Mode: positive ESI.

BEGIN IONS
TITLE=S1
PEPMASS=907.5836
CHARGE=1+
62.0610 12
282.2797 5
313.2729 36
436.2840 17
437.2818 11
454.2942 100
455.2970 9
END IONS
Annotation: Ion formula C42H89N2O14P2+; adduct and structure open. Eluted at 222 s.
Annotated peaks: m/z 62.0610 C2H8NO+; m/z 282.2797 C18H36NO+; m/z 313.2729 C19H37O3+

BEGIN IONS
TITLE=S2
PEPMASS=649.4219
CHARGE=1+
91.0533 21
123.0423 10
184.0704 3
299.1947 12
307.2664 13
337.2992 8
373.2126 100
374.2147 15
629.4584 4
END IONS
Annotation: Not annotated. Eluted at 253 s.

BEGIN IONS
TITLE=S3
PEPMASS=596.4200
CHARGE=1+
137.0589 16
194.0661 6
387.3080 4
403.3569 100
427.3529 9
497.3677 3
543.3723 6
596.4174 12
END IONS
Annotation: Likely formula C33H54O8 ([M+NH4]+, ion C33H58NO8+). Eluted at 258 s.
Annotated peaks: m/z 137.0589 C8H9O2+; m/z 194.0661 C6H12NO6+; m/z 403.3569 C27H47O2+; m/z 596.4174 C33H58NO8+ (precursor)

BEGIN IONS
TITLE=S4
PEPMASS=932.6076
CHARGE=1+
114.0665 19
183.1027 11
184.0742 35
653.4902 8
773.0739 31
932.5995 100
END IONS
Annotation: Unknown. Eluted at 287 s.

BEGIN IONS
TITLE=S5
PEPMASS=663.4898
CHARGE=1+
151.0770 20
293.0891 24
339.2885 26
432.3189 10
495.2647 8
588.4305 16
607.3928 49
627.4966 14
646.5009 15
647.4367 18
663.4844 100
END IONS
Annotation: No annotation. Eluted at 330 s.

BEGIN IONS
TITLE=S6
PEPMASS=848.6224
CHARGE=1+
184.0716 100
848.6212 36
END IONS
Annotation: Ion formula C49H87NO8P+; adduct and structure open. Class: Glycerophospholipids. Eluted at 397 s.
Annotated peaks: m/z 184.0716 C9H12O4+•; m/z 848.6212 C49H87NO8P+ (precursor)

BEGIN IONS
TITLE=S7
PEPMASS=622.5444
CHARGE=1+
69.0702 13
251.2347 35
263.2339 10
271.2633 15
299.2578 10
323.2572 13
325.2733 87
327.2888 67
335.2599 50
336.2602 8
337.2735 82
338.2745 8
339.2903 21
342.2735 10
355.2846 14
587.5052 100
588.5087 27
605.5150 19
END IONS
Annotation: Ion formula C38H72NO5+; adduct and structure open. Eluted at 401 s.
Annotated peaks: m/z 69.0702 C5H9+; m/z 271.2633 C17H35O2+; m/z 299.2578 C18H35O3+; m/z 323.2572 C20H35O3+; m/z 325.2733 C20H37O3+; m/z 327.2888 C20H39O3+; m/z 337.2735 C21H37O3+; m/z 339.2903 C21H39O3+; m/z 355.2846 C21H39O4+; m/z 587.5052 C38H67O4+; m/z 605.5150 C38H69O5+

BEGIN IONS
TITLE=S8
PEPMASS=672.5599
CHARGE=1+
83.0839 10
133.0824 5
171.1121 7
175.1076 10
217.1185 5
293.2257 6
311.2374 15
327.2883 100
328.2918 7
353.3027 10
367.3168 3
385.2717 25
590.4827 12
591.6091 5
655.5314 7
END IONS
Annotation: Best ion formula, uncertain: C42H74NO5+. Eluted at 407 s.
Annotated peaks: m/z 293.2257 C22H29+; m/z 311.2374 C22H31O+; m/z 327.2883 C20H39O3+; m/z 353.3027 C22H41O3+; m/z 385.2717 C25H37O3+; m/z 655.5314 C42H71O5+

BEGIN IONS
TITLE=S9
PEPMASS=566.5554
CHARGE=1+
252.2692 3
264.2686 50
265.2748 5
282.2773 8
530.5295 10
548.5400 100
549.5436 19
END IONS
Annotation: Fragments are those of a ceramide. Mass fits Cer 18:1;O2/18:0, C36H71NO3, as [M+H]+. Eluted at 408 s.
Annotated peaks: m/z 264.2686 C18H34N+; m/z 282.2773 C18H36NO+; m/z 530.5295 C36H68NO+; m/z 548.5400 C36H70NO2+

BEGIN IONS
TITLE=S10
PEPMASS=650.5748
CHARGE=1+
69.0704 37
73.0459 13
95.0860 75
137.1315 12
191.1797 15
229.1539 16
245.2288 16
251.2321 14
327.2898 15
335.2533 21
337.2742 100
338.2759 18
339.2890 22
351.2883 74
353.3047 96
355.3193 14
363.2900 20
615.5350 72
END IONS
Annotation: Lipid: DG 37:3 (C40H72O5, [M+NH4]+). Only the total of carbons and double bonds is known. Eluted at 416 s.
Annotated peaks: m/z 69.0704 C5H9+; m/z 95.0860 C7H11+; m/z 137.1315 C10H17+; m/z 191.1797 C14H23+; m/z 327.2898 C20H39O3+; m/z 337.2742 C21H37O3+; m/z 339.2890 C21H39O3+; m/z 351.2883 C22H39O3+; m/z 353.3047 C22H41O3+; m/z 355.3193 C22H43O3+; m/z 363.2900 C23H39O3+; m/z 615.5350 C40H71O4+

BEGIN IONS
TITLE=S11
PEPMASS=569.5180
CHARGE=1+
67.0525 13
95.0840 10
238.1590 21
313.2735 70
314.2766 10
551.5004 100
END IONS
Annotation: Likely formula C35H68O5 ([M+H]+, ion C35H69O5+). Eluted at 418 s.
Annotated peaks: m/z 313.2735 C19H37O3+; m/z 551.5004 C35H67O4+

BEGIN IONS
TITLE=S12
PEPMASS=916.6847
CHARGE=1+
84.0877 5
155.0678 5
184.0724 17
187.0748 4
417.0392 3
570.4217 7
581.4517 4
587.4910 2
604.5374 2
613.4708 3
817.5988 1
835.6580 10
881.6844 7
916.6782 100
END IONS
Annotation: Fragments are those of a phosphatidylcholine. Mass fits PC 46:7, C54H94NO8P, as [M+H]+. Eluted at 419 s.
Annotated peaks: m/z 184.0724 C5H15NO4P+; m/z 187.0748 C12H11O2+; m/z 581.4517 C31H66O7P+; m/z 835.6580 C50H92O7P+; m/z 916.6782 C54H95NO8P+ (precursor)

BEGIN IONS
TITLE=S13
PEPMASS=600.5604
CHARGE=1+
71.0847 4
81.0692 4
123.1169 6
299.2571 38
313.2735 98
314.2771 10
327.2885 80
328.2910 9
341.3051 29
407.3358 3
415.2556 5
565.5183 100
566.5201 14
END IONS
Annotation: [M+NH4]+ of DG 33:0, C36H70O5 (rule-based lipid annotation). Sum composition; the individual chains are not resolved. Eluted at 424 s.
Annotated peaks: m/z 71.0847 C5H11+; m/z 81.0692 C6H9+; m/z 123.1169 C9H15+; m/z 299.2571 C18H35O3+; m/z 313.2735 C19H37O3+; m/z 327.2885 C20H39O3+; m/z 341.3051 C21H41O3+; m/z 565.5183 C36H69O4+

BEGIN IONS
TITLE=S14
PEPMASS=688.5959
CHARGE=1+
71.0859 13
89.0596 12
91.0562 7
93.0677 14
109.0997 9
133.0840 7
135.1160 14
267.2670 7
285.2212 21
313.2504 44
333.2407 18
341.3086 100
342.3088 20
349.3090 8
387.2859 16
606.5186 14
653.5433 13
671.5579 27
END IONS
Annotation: Ion formula C43H78NO5+; adduct and structure open. Eluted at 425 s.
Annotated peaks: m/z 71.0859 C5H11+; m/z 135.1160 C10H15+; m/z 267.2670 C18H35O+; m/z 285.2212 C20H29O+; m/z 313.2504 C22H33O+; m/z 333.2407 C21H33O3+; m/z 341.3086 C24H39N+•; m/z 349.3090 C23H41O2+; m/z 606.5186 C38H70O5+•; m/z 671.5579 C43H75O5+

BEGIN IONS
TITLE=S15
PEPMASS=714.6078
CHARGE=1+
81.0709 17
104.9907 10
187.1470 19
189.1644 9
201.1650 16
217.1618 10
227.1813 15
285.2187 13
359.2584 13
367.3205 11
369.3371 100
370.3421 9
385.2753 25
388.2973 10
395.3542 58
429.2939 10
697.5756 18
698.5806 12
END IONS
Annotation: Ion formula C45H80NO5+; adduct and structure open. Eluted at 426 s.
Annotated peaks: m/z 187.1470 C14H19+; m/z 189.1644 C14H21+; m/z 359.2584 C23H35O3+; m/z 367.3205 C23H43O3+; m/z 369.3371 C23H45O3+; m/z 697.5756 C45H77O5+; m/z 698.5806 C45H78O5+•

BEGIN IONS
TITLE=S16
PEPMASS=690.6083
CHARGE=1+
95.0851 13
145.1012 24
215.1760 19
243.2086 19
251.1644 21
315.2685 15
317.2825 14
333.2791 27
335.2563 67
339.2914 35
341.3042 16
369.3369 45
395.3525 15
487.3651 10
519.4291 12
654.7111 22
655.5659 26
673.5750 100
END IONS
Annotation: Ion formula C43H80NO5+; adduct and structure open. Class: Glycerolipids. Eluted at 429 s.
Annotated peaks: m/z 95.0851 C7H11+; m/z 145.1012 C11H13+; m/z 251.1644 C15H23O3+; m/z 315.2685 C22H35O+; m/z 317.2825 C22H37O+; m/z 333.2791 C22H37O2+; m/z 335.2563 C21H35O3+; m/z 339.2914 C24H37N+•; m/z 341.3042 C21H41O3+; m/z 369.3369 C23H45O3+; m/z 395.3525 C25H47O3+; m/z 519.4291 C32H57NO4+•; m/z 655.5659 C43H75O4+; m/z 673.5750 C43H77O5+

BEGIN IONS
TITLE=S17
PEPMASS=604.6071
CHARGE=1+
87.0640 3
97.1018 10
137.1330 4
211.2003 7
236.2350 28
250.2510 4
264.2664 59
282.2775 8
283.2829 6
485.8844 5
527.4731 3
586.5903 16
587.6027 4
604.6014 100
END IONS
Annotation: Lipid: Cer 40:1;O2 (C40H79NO3, [M+H-H2O]+). Eluted at 434 s.
Annotated peaks: m/z 97.1018 C7H13+; m/z 137.1330 C10H17+; m/z 250.2510 C17H32N+; m/z 282.2775 C18H36NO+; m/z 586.5903 C40H76NO+; m/z 604.6014 C40H78NO2+ (precursor)

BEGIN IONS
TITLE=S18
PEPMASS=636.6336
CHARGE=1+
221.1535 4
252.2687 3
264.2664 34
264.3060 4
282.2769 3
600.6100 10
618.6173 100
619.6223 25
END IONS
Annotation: Head-group and chain ions give ceramide: Cer 18:1;O2/23:0, C41H81NO3, [M+H]+. Eluted at 438 s.
Annotated peaks: m/z 600.6100 C41H78NO+; m/z 618.6173 C41H80NO2+

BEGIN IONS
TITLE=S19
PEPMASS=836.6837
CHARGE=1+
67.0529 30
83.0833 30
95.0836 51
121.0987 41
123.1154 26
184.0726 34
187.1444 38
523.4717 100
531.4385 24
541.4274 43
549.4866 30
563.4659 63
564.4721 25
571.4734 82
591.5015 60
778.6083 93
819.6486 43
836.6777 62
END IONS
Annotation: Level 4: C53H90NO6+. Eluted at 439 s.
Annotated peaks: m/z 184.0726 C9H12O4+•; m/z 523.4717 C33H63O4+; m/z 531.4385 C34H59O4+; m/z 541.4274 C35H57O4+; m/z 549.4866 C35H65O4+; m/z 563.4659 C35H63O5+; m/z 571.4734 C37H63O4+; m/z 778.6083 C50H82O6+•; m/z 819.6486 C53H87O6+; m/z 836.6777 C53H90NO6+ (precursor)

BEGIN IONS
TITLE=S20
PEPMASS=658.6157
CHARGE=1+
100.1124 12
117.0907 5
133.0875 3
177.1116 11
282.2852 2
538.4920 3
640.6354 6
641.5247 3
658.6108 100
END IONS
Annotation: Lipid Cer 41:1;O2 (C41H81NO3, [M+Na]+); chains and positions are not fixed. This ion alone may not settle the call. Eluted at 440 s.
Annotated peaks: m/z 100.1124 C6H14N+; m/z 117.0907 C6H13O2+; m/z 658.6108 C41H81NNaO3+ (precursor)

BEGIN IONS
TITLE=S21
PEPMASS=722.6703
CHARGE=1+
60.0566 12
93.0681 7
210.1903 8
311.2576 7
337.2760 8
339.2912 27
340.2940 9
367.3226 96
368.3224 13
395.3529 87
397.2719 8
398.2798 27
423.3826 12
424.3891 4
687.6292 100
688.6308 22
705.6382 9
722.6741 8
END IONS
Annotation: Ion formula C45H88NO5+; adduct and structure open. Eluted at 450 s.
Annotated peaks: m/z 311.2576 C19H35O3+; m/z 395.3529 C25H47O3+; m/z 423.3826 C27H51O3+; m/z 687.6292 C45H83O4+; m/z 705.6382 C45H85O5+

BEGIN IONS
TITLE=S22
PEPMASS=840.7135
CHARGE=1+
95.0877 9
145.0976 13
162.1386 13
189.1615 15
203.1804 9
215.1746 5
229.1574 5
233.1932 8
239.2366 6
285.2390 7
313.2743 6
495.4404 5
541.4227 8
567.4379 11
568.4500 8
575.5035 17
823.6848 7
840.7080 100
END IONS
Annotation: Ion formula C53H94NO6+; adduct and structure open. Class: Glycerolipids. Eluted at 456 s.
Annotated peaks: m/z 203.1804 C15H23+; m/z 229.1574 C16H21O+; m/z 239.2366 C16H31O+; m/z 313.2743 C19H37O3+; m/z 495.4404 C31H59O4+; m/z 541.4227 C35H57O4+; m/z 567.4379 C37H59O4+; m/z 568.4500 C37H60O4+•; m/z 575.5035 C37H67O4+; m/z 823.6848 C53H91O6+; m/z 840.7080 C53H94NO6+ (precursor)

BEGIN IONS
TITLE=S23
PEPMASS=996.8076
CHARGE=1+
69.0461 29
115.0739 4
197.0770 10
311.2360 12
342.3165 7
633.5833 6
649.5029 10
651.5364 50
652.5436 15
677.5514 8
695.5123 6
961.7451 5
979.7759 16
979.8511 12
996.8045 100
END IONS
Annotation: Ion formula C65H106NO6+; adduct and structure open. Eluted at 467 s.
Annotated peaks: m/z 311.2360 C22H31O+; m/z 342.3165 C24H40N+; m/z 633.5833 C41H77O4+; m/z 649.5029 C42H67NO4+•; m/z 651.5364 C43H71O4+; m/z 652.5436 C46H70NO+; m/z 677.5514 C45H73O4+; m/z 695.5123 C43H69NO6+•; m/z 979.7759 C65H103O6+; m/z 996.8045 C65H106NO6+ (precursor)

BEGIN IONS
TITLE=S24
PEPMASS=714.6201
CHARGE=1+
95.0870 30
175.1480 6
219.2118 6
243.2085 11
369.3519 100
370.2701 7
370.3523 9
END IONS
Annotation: Lipid: CE 22:6 (C49H76O2, [M+NH4]+). Double-bond position and branching are not determined. Eluted at 472 s.
Annotated peaks: m/z 175.1480 C13H19+; m/z 219.2118 C16H27+; m/z 369.3519 C27H45+

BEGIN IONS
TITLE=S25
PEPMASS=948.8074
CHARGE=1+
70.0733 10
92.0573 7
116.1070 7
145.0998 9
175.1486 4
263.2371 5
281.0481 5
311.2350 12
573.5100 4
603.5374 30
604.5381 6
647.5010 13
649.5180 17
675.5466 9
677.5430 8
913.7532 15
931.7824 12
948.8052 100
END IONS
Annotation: Ion formula C61H106NO6+; adduct and structure open. Eluted at 474 s.
Annotated peaks: m/z 175.1486 C13H19+; m/z 263.2371 C18H31O+; m/z 311.2350 C22H31O+; m/z 573.5100 C34H69O6+; m/z 647.5010 C43H67O4+; m/z 649.5180 C43H69O4+; m/z 675.5466 C41H73NO6+•; m/z 948.8052 C61H106NO6+ (precursor)

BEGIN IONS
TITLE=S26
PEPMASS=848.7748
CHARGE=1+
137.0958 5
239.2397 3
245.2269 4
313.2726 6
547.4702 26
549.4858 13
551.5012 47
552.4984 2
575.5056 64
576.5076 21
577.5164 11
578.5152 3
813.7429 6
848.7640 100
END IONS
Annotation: triacylglycerol; TG 50:2; C53H98O6; [M+NH4]+. Eluted at 480 s.
Annotated peaks: m/z 137.0958 C9H13O+; m/z 245.2269 C18H29+; m/z 313.2726 C19H37O3+; m/z 547.4702 C35H63O4+; m/z 549.4858 C35H65O4+; m/z 551.5012 C35H67O4+; m/z 575.5056 C37H67O4+; m/z 577.5164 C37H69O4+; m/z 578.5152 C36H68NO4+; m/z 848.7640 C53H102NO6+ (precursor)

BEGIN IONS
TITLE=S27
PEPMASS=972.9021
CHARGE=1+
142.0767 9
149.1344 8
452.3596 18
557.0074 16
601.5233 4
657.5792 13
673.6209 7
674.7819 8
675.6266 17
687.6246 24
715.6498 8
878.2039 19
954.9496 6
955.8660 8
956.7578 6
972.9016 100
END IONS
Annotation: Ion formula C62H118NO6+; adduct and structure open. Eluted at 498 s.
Annotated peaks: m/z 142.0767 C11H10+•; m/z 657.5792 C43H77O4+; m/z 675.6266 C44H83O4+; m/z 687.6246 C45H83O4+; m/z 715.6498 C46H85NO4+•; m/z 955.8660 C62H115O6+; m/z 972.9016 C62H118NO6+ (precursor)

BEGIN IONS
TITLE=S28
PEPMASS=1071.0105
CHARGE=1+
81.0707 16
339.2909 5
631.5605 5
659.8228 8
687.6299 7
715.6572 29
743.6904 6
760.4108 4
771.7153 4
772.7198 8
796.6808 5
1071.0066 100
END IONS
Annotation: Ion formula C69H132NO6+; adduct and structure open. Eluted at 512 s.
Annotated peaks: m/z 81.0707 C6H9+; m/z 339.2909 C21H39O3+; m/z 687.6299 C45H83O4+; m/z 715.6572 C47H87O4+; m/z 743.6904 C49H91O4+; m/z 772.7198 C50H94NO4+; m/z 1071.0066 C69H132NO6+ (precursor)

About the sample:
MS platform: 6560 Q-TOF LC/MS
Study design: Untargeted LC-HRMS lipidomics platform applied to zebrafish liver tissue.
This injection: run type: pooled QC
Study: Lipidomics of zebrafish liver tissues
Tags: lipidomics
Repository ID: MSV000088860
